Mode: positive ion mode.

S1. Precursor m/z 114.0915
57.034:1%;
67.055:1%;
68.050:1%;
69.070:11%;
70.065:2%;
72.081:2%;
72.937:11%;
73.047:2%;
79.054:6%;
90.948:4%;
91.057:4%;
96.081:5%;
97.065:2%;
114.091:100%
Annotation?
Composition C6H12NO+; not identified further. Confidence 1.00. Retention 1.0 min.
Peak formulas, by exact mass: 114.091: precursor; 97.065: C6H9O+; 96.081: C6H10N+; 79.054: C6H7+; 72.081: C4H10N+; 70.065: C4H8N+; 69.070: C5H9+; 68.050: C4H6N+; 67.055: C5H7+; 57.034: C3H5O+

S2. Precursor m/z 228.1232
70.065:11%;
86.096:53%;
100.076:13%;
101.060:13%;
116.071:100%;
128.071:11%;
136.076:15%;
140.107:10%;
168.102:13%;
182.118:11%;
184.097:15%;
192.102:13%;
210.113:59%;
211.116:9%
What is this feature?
Composition C11H18NO4+; not identified further. Confidence 1.00. Retention 1.0 min.
Peak formulas, by exact mass: 210.113: C11H16NO3+; 192.102: C11H14NO2+; 184.097: C9H14NO3+; 182.118: C10H16NO2+; 168.102: C9H14NO2+; 140.107: C8H14NO+; 136.076: C8H10NO+; 128.071: C6H10NO2+; 116.071: C5H10NO2+; 101.060: C5H9O2+; 100.076: C5H10NO+; 86.096: C5H12N+; 70.065: C4H8N+

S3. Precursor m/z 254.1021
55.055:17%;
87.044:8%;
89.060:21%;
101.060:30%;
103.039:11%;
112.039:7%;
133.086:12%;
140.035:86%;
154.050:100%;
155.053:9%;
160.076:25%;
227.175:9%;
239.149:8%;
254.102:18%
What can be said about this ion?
Ion C12H16NO5+, likely [M+H]+ of C12H15NO5; structure open. Confidence 0.98. Retention 1.0 min.
Peak formulas, by exact mass: 254.102: precursor; 160.076: C10H10NO+; 154.050: C7H8NO3+; 140.035: C6H6NO3+; 133.086: C6H13O3+; 112.039: C5H6NO2+; 103.039: C4H7O3+; 101.060: C5H9O2+; 89.060: C4H9O2+; 87.044: C4H7O2+; 55.055: C4H7+

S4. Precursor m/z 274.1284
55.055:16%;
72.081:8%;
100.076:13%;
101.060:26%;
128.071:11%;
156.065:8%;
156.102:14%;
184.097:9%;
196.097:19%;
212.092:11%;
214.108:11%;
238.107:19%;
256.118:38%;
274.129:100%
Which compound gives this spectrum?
Composition C12H20NO6+; not identified further. Confidence 0.99. Retention 1.1 min.
Peak formulas, by exact mass: 274.129: precursor; 256.118: C12H18NO5+; 238.107: C12H16NO4+; 214.108: C10H16NO4+; 212.092: C10H14NO4+; 196.097: C10H14NO3+; 184.097: C9H14NO3+; 156.102: C8H14NO2+; 156.065: C7H10NO3+; 128.071: C6H10NO2+; 101.060: C5H9O2+; 100.076: C5H10NO+; 72.081: C4H10N+; 55.055: C4H7+

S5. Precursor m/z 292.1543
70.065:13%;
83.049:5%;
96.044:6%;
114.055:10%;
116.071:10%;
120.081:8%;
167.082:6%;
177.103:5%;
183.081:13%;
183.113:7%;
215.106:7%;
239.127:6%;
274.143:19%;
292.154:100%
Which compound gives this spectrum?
Ion formula probably C16H22NO4+. Confidence 0.81. Retention 1.1 min.
Peak formulas, by exact mass: 292.154: precursor; 274.143: C16H20NO3+; 239.127: C13H19O4+; 215.106: C14H15O2+; 183.081: C13H11O+; 120.081: C8H10N+; 116.071: C5H10NO2+; 114.055: C5H8NO2+; 96.044: C5H6NO+; 83.049: C5H7O+; 70.065: C4H8N+

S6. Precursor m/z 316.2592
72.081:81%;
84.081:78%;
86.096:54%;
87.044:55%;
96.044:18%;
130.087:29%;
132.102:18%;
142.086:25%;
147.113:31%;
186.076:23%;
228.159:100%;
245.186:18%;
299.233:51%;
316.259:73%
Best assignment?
Ion C16H34N3O3+, likely [M+H]+ of C16H33N3O3; structure open. Confidence 0.85. Retention 1.1 min.
Peak formulas, by exact mass: 316.259: precursor; 299.233: C16H31N2O3+; 245.186: C12H25N2O3+; 228.159: C12H22NO3+; 147.113: C6H15N2O2+; 142.086: C7H12NO2+; 132.102: C6H14NO2+; 130.087: C6H12NO2+; 96.044: C5H6NO+; 87.044: C4H7O2+; 86.096: C5H12N+; 84.081: C5H10N+; 72.081: C4H10N+

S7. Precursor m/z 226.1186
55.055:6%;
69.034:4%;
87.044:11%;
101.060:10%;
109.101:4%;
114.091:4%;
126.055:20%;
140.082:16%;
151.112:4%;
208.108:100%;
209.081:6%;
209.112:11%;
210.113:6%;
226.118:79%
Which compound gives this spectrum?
Ion C10H16N3O3+, likely [M+H]+ of C10H15N3O3; structure open. Confidence 0.93. Retention 1.1 min.
Peak formulas, by exact mass: 226.118: precursor; 208.108: C10H14N3O2+; 140.082: C6H10N3O+; 126.055: C6H8NO2+; 114.091: C6H12NO+; 109.101: C8H13+; 101.060: C5H9O2+; 87.044: C4H7O2+; 69.034: C4H5O+; 55.055: C4H7+

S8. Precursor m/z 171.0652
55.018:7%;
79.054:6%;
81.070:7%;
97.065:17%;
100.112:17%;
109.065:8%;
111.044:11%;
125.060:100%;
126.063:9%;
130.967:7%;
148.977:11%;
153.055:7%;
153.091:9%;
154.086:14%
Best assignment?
Ion C8H11O4+, likely [M+H]+ of C8H10O4; structure open. Confidence 0.93. Retention 1.1 min.
Peak formulas, by exact mass: 153.055: C8H9O3+; 125.060: C7H9O2+; 111.044: C6H7O2+; 109.065: C7H9O+; 97.065: C6H9O+; 81.070: C6H9+; 79.054: C6H7+; 55.018: C3H3O+

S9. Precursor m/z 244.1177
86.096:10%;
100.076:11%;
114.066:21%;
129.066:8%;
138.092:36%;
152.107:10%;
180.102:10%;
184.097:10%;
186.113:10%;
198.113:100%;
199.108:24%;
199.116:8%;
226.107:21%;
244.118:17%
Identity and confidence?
Ion C11H18NO5+, likely [M+H]+ of C11H17NO5; structure open. Confidence 0.92. Retention 1.1 min.
Candidates for C11H17NO5 [M+H]+, with the chance of each: CC(C)C(NC(=O)CC=CCC(=O)O)C(=O)O (in silico), p=0.14; not listed, p=0.86
Peak formulas, by exact mass: 244.118: precursor; 226.107: C11H16NO4+; 198.113: C10H16NO3+; 186.113: C9H16NO3+; 184.097: C9H14NO3+; 180.102: C10H14NO2+; 152.107: C9H14NO+; 138.092: C8H12NO+; 100.076: C5H10NO+; 86.096: C5H12N+

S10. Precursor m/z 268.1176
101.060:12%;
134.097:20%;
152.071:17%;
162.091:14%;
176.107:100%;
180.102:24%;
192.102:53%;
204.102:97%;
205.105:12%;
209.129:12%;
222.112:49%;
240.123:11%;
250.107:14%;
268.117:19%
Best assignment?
Composition C13H18NO5+; not identified further. Confidence 0.99. Retention 1.2 min.
Peak formulas, by exact mass: 268.117: precursor; 250.107: C13H16NO4+; 240.123: C12H18NO4+; 222.112: C12H16NO3+; 204.102: C12H14NO2+; 192.102: C11H14NO2+; 180.102: C10H14NO2+; 176.107: C11H14NO+; 162.091: C10H12NO+; 152.071: C8H10NO2+; 134.097: C9H12N+; 101.060: C5H9O2+

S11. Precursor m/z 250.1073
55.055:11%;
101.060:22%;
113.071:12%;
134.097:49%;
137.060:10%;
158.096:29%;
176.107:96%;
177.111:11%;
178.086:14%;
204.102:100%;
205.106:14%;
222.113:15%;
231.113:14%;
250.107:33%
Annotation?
Composition C13H16NO4+; not identified further. Confidence 1.00. Retention 1.2 min.
Peak formulas, by exact mass: 250.107: precursor; 222.113: C12H16NO3+; 204.102: C12H14NO2+; 178.086: C10H12NO2+; 176.107: C11H14NO+; 158.096: C11H12N+; 137.060: C8H9O2+; 134.097: C9H12N+; 101.060: C5H9O2+; 55.055: C4H7+

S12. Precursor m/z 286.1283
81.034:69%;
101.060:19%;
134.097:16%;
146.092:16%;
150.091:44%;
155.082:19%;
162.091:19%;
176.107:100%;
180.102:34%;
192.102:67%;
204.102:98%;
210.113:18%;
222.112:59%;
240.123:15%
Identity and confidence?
Ion C13H20NO6+, likely [M+H]+ of C13H19NO6; structure open. Confidence 0.94. Retention 1.2 min.
Peak formulas, by exact mass: 240.123: C12H18NO4+; 222.112: C12H16NO3+; 210.113: C11H16NO3+; 204.102: C12H14NO2+; 192.102: C11H14NO2+; 180.102: C10H14NO2+; 176.107: C11H14NO+; 162.091: C10H12NO+; 150.091: C9H12NO+; 134.097: C9H12N+; 101.060: C5H9O2+; 81.034: C5H5O+

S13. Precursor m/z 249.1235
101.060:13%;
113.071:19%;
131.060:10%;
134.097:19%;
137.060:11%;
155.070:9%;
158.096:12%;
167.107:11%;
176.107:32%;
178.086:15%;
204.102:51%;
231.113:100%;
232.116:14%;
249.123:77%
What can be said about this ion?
Composition C13H17N2O3+; not identified further. Confidence 0.97. Retention 1.2 min.
Peak formulas, by exact mass: 249.123: precursor; 231.113: C13H15N2O2+; 204.102: C12H14NO2+; 178.086: C10H12NO2+; 176.107: C11H14NO+; 167.107: C10H15O2+; 158.096: C11H12N+; 155.070: C8H11O3+; 137.060: C8H9O2+; 134.097: C9H12N+; 131.060: C8H7N2+; 113.071: C5H9N2O+; 101.060: C5H9O2+

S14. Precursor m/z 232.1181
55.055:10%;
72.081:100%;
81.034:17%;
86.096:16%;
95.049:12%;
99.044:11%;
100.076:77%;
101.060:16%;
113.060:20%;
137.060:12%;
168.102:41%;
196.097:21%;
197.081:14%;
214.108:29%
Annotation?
Composition C10H18NO5+; not identified further. Confidence 0.99. Retention 1.3 min.
Peak formulas, by exact mass: 214.108: C10H16NO4+; 197.081: C10H13O4+; 196.097: C10H14NO3+; 168.102: C9H14NO2+; 137.060: C8H9O2+; 113.060: C6H9O2+; 101.060: C5H9O2+; 100.076: C5H10NO+; 99.044: C5H7O2+; 95.049: C6H7O+; 86.096: C5H12N+; 81.034: C5H5O+; 72.081: C4H10N+; 55.055: C4H7+

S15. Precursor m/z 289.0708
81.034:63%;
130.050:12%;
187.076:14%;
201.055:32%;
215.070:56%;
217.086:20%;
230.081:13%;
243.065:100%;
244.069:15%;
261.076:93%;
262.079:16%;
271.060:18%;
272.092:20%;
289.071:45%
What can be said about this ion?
Ion C15H13O6+, likely [M+H]+ of C15H12O6; structure open. Confidence 0.84. Retention 1.3 min.
Peak formulas, by exact mass: 289.071: precursor; 271.060: C15H11O5+; 261.076: C14H13O5+; 243.065: C14H11O4+; 217.086: C13H13O3+; 215.070: C13H11O3+; 201.055: C12H9O3+; 187.076: C12H11O2+; 81.034: C5H5O+

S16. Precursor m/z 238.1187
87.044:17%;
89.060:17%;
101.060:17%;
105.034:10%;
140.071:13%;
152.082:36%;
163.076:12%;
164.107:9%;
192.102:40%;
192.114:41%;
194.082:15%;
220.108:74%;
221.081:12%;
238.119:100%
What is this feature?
Ion C11H16N3O3+, likely [M+H]+ of C11H15N3O3; structure open. Confidence 0.84. Retention 1.4 min.
Candidates for C11H15N3O3 [M+H]+, with the chance of each: CC12CC3=CNC(=N)NC3(C)C(O)(CC1=O)O2, p=0.16; CC=C(C)C(=O)NC(Cc1cnc[nH]1)C(=O)O, p=0.05; O=C(NC(Cc1cnc[nH]1)C(=O)O)C1CCC1, p=0.04; not listed, p=0.75
Peak formulas, by exact mass: 238.119: precursor; 220.108: C11H14N3O2+; 194.082: C10H12NO3+; 192.114: C10H14N3O+; 164.107: C10H14NO+; 163.076: C10H11O2+; 152.082: C7H10N3O+; 140.071: C7H10NO2+; 105.034: C7H5O+; 101.060: C5H9O2+; 87.044: C4H7O2+

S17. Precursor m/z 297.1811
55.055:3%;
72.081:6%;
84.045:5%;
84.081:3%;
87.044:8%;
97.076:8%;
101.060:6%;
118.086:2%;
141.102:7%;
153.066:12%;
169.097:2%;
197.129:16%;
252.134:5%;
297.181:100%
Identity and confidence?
Composition C15H25N2O4+; not identified further. Confidence 0.95. Retention 1.4 min.
Peak formulas, by exact mass: 297.181: precursor; 197.129: C10H17N2O2+; 169.097: C8H13N2O2+; 153.066: C7H9N2O2+; 141.102: C7H13N2O+; 118.086: C5H12NO2+; 101.060: C5H9O2+; 97.076: C5H9N2+; 87.044: C4H7O2+; 84.081: C5H10N+; 84.045: C4H6NO+; 72.081: C4H10N+; 55.055: C4H7+

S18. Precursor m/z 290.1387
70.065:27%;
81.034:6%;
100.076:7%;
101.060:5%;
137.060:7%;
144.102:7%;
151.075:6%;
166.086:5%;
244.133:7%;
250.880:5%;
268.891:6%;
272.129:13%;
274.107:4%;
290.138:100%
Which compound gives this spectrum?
Ion C16H20NO4+, likely [M+H]+ of C16H19NO4; structure open. Confidence 0.71. Retention 1.4 min.
Candidates, with the chance of each: Pseudolycorine, COc1cc2c(cc1O)C1C(O)C(O)C=C3CCN(C2)C31 as [M+H]+, p=0.16; Vestitol, COc1ccc(C2COc3cc(O)ccc3C2)c(O)c1 as [M+NH4]+, p=0.05; not listed, p=0.79
Peak formulas, by exact mass: 290.138: precursor; 274.107: C15H16NO4+; 272.129: C16H18NO3+; 244.133: C15H18NO2+; 166.086: C9H12NO2+; 151.075: C9H11O2+; 144.102: C7H14NO2+; 137.060: C8H9O2+; 101.060: C5H9O2+; 100.076: C5H10NO+; 81.034: C5H5O+; 70.065: C4H8N+

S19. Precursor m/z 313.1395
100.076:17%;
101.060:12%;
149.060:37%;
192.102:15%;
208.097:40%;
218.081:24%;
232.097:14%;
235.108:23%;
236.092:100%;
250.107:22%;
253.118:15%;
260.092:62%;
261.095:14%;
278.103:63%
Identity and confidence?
Composition C14H21N2O6+; not identified further. Confidence 0.93. Retention 1.4 min.
Peak formulas, by exact mass: 278.103: C14H16NO5+; 260.092: C14H14NO4+; 253.118: C12H17N2O4+; 250.107: C13H16NO4+; 236.092: C12H14NO4+; 235.108: C12H15N2O3+; 232.097: C13H14NO3+; 218.081: C12H12NO3+; 208.097: C11H14NO3+; 192.102: C11H14NO2+; 149.060: C9H9O2+; 101.060: C5H9O2+; 100.076: C5H10NO+

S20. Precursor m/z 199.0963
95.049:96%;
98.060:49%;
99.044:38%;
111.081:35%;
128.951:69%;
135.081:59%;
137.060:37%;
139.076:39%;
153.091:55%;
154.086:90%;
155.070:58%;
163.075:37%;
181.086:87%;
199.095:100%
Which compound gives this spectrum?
Composition C10H15O4+; not identified further. Confidence 0.93. Retention 1.4 min.
Peak formulas, by exact mass: 199.095: precursor; 181.086: C10H13O3+; 163.075: C10H11O2+; 155.070: C8H11O3+; 153.091: C9H13O2+; 139.076: C8H11O2+; 137.060: C8H9O2+; 135.081: C9H11O+; 111.081: C7H11O+; 99.044: C5H7O2+; 95.049: C6H7O+

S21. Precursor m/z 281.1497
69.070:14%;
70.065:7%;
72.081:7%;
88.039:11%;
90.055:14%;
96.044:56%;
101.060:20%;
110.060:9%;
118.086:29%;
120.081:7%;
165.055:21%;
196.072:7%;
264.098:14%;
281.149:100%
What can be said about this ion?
Ion formula probably C14H21N2O4+. Confidence 0.89. Retention 1.4 min.
Candidates for C14H20N2O4 [M+H]+, with the chance of each: 2-(5-aminopentanoylamino)-3-(4-hydroxyphenyl)propanoic acid, NCCCCC(=O)NC(Cc1ccc(O)cc1)C(=O)O, p=0.17; 3-methyl-2-(4-pyridin-3-yloxybutanoylamino)butanoic acid, CC(C)C(NC(=O)CCCOc1cccnc1)C(=O)O, p=0.10; Val-Tyr, CC(C)C(N)C(=O)NC(Cc1ccc(O)cc1)C(=O)O, p=0.05; not listed, p=0.68
Peak formulas, by exact mass: 281.149: precursor; 165.055: C9H9O3+; 120.081: C8H10N+; 118.086: C5H12NO2+; 110.060: C6H8NO+; 101.060: C5H9O2+; 96.044: C5H6NO+; 90.055: C3H8NO2+; 88.039: C3H6NO2+; 72.081: C4H10N+; 70.065: C4H8N+; 69.070: C5H9+

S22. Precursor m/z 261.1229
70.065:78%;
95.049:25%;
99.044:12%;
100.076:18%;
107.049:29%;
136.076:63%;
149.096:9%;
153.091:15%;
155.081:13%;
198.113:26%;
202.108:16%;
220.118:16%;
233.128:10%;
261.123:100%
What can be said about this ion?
[M+H]+ of C14H16N2O3: cyclo(tyrosyl-prolyl), O=C1NC(Cc2ccc(O)cc2)C(=O)N2CCCC12, or an isomer much like it. Confidence 1.00. Retention 1.4 min.
Candidates for C14H16N2O3 [M+H]+, with the chance of each: cyclo(tyrosyl-prolyl), O=C1NC(Cc2ccc(O)cc2)C(=O)N2CCCC12, p=1.00; not listed, p=0.00
Peak formulas, by exact mass: 261.123: precursor; 233.128: C13H17N2O2+; 155.081: C7H11N2O2+; 153.091: C9H13O2+; 149.096: C10H13O+; 136.076: C8H10NO+; 107.049: C7H7O+; 100.076: C5H10NO+; 99.044: C5H7O2+; 95.049: C6H7O+; 70.065: C4H8N+

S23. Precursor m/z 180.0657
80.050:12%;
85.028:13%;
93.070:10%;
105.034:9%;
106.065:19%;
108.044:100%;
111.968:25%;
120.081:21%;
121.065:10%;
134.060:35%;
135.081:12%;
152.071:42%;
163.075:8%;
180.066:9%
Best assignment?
Composition C9H10NO3+; not identified further. Confidence 0.98. Retention 1.5 min.
Candidates, with the chance of each: 2-[2-formyl-5-(hydroxymethyl)pyrrol-1-yl]propanoic acid, CC(C(=O)O)n1c(C=O)ccc1CO as [M+H-H2O]+ (in silico), p=0.09; CC1C(=O)OCc2ccc(C=O)n21 as [M+H]+, p=0.08; not listed, p=0.83
Peak formulas, by exact mass: 180.066: precursor; 152.071: C8H10NO2+; 134.060: C8H8NO+; 121.065: C8H9O+; 108.044: C6H6NO+; 106.065: C7H8N+; 105.034: C7H5O+; 93.070: C7H9+; 85.028: C4H5O2+; 80.050: C5H6N+

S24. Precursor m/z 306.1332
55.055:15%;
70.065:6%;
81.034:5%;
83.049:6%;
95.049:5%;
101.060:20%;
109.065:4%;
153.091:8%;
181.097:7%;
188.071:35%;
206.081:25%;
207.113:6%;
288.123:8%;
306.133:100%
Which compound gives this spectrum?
Ion formula probably C16H20NO5+. Confidence 0.83. Retention 1.5 min.
Peak formulas, by exact mass: 306.133: precursor; 288.123: C16H18NO4+; 206.081: C11H12NO3+; 188.071: C11H10NO2+; 153.091: C9H13O2+; 109.065: C7H9O+; 101.060: C5H9O2+; 95.049: C6H7O+; 83.049: C5H7O+; 81.034: C5H5O+; 70.065: C4H8N+; 55.055: C4H7+

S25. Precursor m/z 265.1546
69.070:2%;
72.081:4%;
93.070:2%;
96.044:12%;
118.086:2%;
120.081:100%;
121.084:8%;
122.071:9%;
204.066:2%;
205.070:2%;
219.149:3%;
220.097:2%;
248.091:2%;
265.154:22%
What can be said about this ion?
Tentative: Phenylalanylvaline (C14H20N2O3, [M+H]+), c1ccccc1CC(N)C(=O)NC(C(=O)O)C(C)C, or a close isomer. Retention 1.5 min.
Peak formulas, by exact mass: 265.154: precursor; 219.149: C13H19N2O+; 120.081: C8H10N+; 118.086: C5H12NO2+; 72.081: C4H10N+

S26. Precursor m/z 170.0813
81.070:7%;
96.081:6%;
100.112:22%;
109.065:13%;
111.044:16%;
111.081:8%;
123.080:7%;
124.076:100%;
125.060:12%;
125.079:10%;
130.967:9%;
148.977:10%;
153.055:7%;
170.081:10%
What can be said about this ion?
Composition C8H12NO3+; not identified further. Confidence 0.99. Retention 1.5 min.
Peak formulas, by exact mass: 170.081: precursor; 153.055: C8H9O3+; 125.060: C7H9O2+; 124.076: C7H10NO+; 111.081: C7H11O+; 111.044: C6H7O2+; 109.065: C7H9O+; 96.081: C6H10N+; 81.070: C6H9+

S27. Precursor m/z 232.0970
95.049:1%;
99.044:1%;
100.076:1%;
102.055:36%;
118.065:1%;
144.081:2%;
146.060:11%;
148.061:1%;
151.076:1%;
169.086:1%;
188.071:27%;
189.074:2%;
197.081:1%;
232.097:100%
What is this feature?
Composition C13H14NO3+; not identified further. Confidence 0.93. Retention 1.5 min.
Peak formulas, by exact mass: 232.097: precursor; 188.071: C11H10NO2+; 146.060: C9H8NO+; 144.081: C10H10N+; 102.055: C4H8NO2+

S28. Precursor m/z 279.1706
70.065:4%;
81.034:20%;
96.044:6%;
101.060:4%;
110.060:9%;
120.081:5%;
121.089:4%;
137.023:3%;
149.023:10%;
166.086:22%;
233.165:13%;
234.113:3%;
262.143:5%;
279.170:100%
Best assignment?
Ion C15H23N2O3+, likely [M+H]+ of C15H22N2O3; structure open. Confidence 0.72. Retention 1.6 min.
Peak formulas, by exact mass: 279.170: precursor; 262.143: C15H20NO3+; 234.113: C13H16NO3+; 233.165: C14H21N2O+; 166.086: C9H12NO2+; 149.023: C8H5O3+; 137.023: C7H5O3+; 121.089: C8H11N+•; 120.081: C8H10N+; 110.060: C6H8NO+; 101.060: C5H9O2+; 96.044: C5H6NO+; 81.034: C5H5O+; 70.065: C4H8N+

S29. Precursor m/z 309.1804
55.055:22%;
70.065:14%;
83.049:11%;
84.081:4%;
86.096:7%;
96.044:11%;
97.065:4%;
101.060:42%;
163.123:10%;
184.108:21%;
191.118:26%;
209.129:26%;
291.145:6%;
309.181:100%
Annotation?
Composition C16H25N2O4+; not identified further. Confidence 0.98. Retention 1.6 min.
Peak formulas, by exact mass: 309.181: precursor; 209.129: C11H17N2O2+; 191.118: C11H15N2O+; 163.123: C10H15N2+; 101.060: C5H9O2+; 97.065: C6H9O+; 96.044: C5H6NO+; 86.096: C5H12N+; 84.081: C5H10N+; 83.049: C5H7O+; 70.065: C4H8N+; 55.055: C4H7+

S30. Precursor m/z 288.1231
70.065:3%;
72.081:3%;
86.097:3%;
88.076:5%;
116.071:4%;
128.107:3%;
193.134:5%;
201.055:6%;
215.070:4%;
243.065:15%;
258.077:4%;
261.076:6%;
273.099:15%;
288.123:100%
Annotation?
Composition C16H18NO4+; not identified further. Confidence 0.98. Retention 1.6 min.
Peak formulas, by exact mass: 288.123: precursor; 273.099: C15H15NO4+•; 258.077: C14H12NO4+; 243.065: C14H11O4+; 215.070: C13H11O3+; 201.055: C12H9O3+; 116.071: C5H10NO2+; 88.076: C4H10NO+; 86.097: C5H12N+; 72.081: C4H10N+; 70.065: C4H8N+

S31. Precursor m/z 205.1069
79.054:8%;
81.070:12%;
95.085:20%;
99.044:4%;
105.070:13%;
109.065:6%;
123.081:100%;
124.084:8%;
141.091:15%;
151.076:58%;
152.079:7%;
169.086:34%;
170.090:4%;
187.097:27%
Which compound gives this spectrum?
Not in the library, but it fragments like Hydroxysebacic acid (O=C(O)CCCCCCC(O)CC(=O)O) offset by -14.0157 = -CH2. (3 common, 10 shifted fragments) Ion C9H17O5+, neutral C9H16O5. The formula is firmer than the structure. Retention 1.7 min.
Peak formulas, by exact mass: 187.097: C9H15O4+; 169.086: C9H13O3+; 151.076: C9H11O2+; 141.091: C8H13O2+; 123.081: C8H11O+; 109.065: C7H9O+; 105.070: C8H9+; 99.044: C5H7O2+; 95.085: C7H11+; 81.070: C6H9+; 79.054: C6H7+

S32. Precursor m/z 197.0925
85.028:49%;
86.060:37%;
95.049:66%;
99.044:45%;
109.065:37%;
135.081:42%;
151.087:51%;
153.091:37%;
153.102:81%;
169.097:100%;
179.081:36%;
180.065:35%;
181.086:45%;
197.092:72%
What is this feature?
Best formula C9H12N2O3 as [M+H]+; not identified further. Retention 1.7 min.
Peak formulas, by exact mass: 197.092: precursor; 180.065: C9H10NO3+; 179.081: C9H11N2O2+; 169.097: C8H13N2O2+; 153.102: C8H13N2O+; 151.087: C8H11N2O+; 109.065: C7H9O+; 99.044: C5H7O2+; 95.049: C6H7O+; 86.060: C4H8NO+; 85.028: C4H5O2+

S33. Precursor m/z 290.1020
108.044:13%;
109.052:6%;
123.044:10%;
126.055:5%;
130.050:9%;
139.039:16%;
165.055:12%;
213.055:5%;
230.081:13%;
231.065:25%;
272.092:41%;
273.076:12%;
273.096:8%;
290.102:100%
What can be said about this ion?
Composition C15H16NO5+; not identified further. Confidence 0.99. Retention 1.8 min.
Peak formulas, by exact mass: 290.102: precursor; 273.076: C15H13O5+; 272.092: C15H14NO4+; 231.065: C13H11O4+; 230.081: C13H12NO3+; 213.055: C13H9O3+; 165.055: C9H9O3+; 139.039: C7H7O3+; 130.050: C5H8NO3+; 126.055: C6H8NO2+; 123.044: C7H7O2+; 109.052: C6H7NO+•; 108.044: C6H6NO+

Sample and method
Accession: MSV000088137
